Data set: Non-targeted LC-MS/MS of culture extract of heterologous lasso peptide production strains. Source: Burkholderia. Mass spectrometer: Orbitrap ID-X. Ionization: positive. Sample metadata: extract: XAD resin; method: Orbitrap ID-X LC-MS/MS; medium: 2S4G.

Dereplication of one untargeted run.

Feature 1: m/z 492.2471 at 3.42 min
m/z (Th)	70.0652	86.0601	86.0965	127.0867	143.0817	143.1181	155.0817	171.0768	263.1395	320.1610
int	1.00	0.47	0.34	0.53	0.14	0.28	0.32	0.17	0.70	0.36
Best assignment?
Likely formula C23H33N5O7 ([M+H]+, ion C23H34N5O7+). Likely class: Polypeptides. Estimated probability 0.96.
Peak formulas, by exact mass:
70.0652 = C4H8N+
86.0601 = C4H8NO+
86.0965 = C5H12N+
143.0817 = C6H11N2O2+
143.1181 = C7H15N2O+
171.0768 = C7H11N2O3+
263.1395 = C14H19N2O3+
320.1610 = C16H22N3O4+

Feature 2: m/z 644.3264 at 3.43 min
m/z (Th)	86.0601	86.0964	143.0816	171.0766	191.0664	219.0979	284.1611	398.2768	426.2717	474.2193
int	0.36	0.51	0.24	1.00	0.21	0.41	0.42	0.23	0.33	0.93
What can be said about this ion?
Likely formula C27H45N7O11 ([M+H]+, ion C27H46N7O11+). Estimated probability 0.97.
Peak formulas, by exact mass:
86.0601 = C4H8NO+
86.0964 = C5H12N+
143.0816 = C6H11N2O2+
171.0766 = C7H11N2O3+
191.0664 = C6H11N2O5+
219.0979 = C8H15N2O5+
474.2193 = C19H32N5O9+

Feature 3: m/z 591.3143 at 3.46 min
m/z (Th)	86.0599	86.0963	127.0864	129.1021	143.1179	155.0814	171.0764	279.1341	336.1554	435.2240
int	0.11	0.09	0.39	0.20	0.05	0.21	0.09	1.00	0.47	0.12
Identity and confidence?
Likely formula C28H42N6O8 ([M+H]+, ion C28H43N6O8+). Likely class: Polypeptides. Estimated probability 0.99.
Peak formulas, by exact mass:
86.0599 = C4H8NO+
86.0963 = C5H12N+
129.1021 = C6H13N2O+
143.1179 = C7H15N2O+
171.0764 = C7H11N2O3+
279.1341 = C14H19N2O4+
336.1554 = C16H22N3O5+
435.2240 = C21H31N4O6+

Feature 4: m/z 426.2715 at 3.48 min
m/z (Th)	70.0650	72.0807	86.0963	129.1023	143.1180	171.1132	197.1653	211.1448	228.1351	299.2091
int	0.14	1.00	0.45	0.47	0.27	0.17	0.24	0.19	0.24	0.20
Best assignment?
Likely formula C20H35N5O5 ([M+H]+, ion C20H36N5O5+). Estimated probability 0.97.
Peak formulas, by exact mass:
70.0650 = C4H8N+
72.0807 = C4H10N+
86.0963 = C5H12N+
129.1023 = C6H13N2O+
143.1180 = C7H15N2O+
171.1132 = C8H15N2O2+
197.1653 = C11H21N2O+
211.1448 = C11H19N2O2+
228.1351 = C10H18N3O3+

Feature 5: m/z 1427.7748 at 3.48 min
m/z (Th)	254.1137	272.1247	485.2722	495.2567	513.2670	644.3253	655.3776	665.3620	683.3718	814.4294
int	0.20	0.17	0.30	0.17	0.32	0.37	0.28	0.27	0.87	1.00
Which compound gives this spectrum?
Unassigned.

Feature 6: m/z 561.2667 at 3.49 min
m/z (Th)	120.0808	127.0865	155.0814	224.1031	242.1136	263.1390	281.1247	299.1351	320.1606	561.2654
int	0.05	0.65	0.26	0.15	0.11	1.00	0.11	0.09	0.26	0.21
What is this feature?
Likely formula C26H36N6O8 ([M+H]+, ion C26H37N6O8+). Estimated probability 1.00.
Chance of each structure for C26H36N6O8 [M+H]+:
0.19 NCC(=O)N1CCCC1C(=O)NC(CO)C(=O)NCC(=O)N1CCCC1C(=O)NC(Cc1ccccc1)C(=O)O (in silico)
0.81 none of these
Peak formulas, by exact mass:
120.0808 = C8H10N+
224.1031 = C10H14N3O3+
242.1136 = C10H16N3O4+
263.1390 = C14H19N2O3+
281.1247 = C12H17N4O4+
299.1351 = C12H19N4O5+
320.1606 = C16H22N3O4+
561.2654 = C26H37N6O8+ precursor

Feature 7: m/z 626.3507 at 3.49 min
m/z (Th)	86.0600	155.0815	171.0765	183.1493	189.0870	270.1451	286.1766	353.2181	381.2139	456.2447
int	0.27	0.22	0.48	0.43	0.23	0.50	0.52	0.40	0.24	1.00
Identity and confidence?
Likely formula C28H47N7O9 ([M+H]+, ion C28H48N7O9+). Likely class: Polypeptides. Estimated probability 0.98.
Peak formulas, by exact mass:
86.0600 = C4H8NO+
171.0765 = C7H11N2O3+
183.1493 = C10H19N2O+
189.0870 = C7H13N2O4+
270.1451 = C12H20N3O4+
381.2139 = C18H29N4O5+
456.2447 = C20H34N5O7+

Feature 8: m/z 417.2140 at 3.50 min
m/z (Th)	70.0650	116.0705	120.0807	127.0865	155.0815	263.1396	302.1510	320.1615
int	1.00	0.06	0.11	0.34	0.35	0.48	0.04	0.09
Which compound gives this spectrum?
Likely formula C21H28N4O5 ([M+H]+, ion C21H29N4O5+). Estimated probability 0.96.
Chance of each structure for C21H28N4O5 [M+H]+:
0.21 NCC(=O)N1CCCC1C(=O)NC(Cc1ccccc1)C(=O)N1CCCC1C(=O)O (in silico)
0.79 none of these
Peak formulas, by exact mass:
70.0650 = C4H8N+
116.0705 = C5H10NO2+
120.0807 = C8H10N+
263.1396 = C14H19N2O3+
302.1510 = C16H20N3O3+
320.1615 = C16H22N3O4+
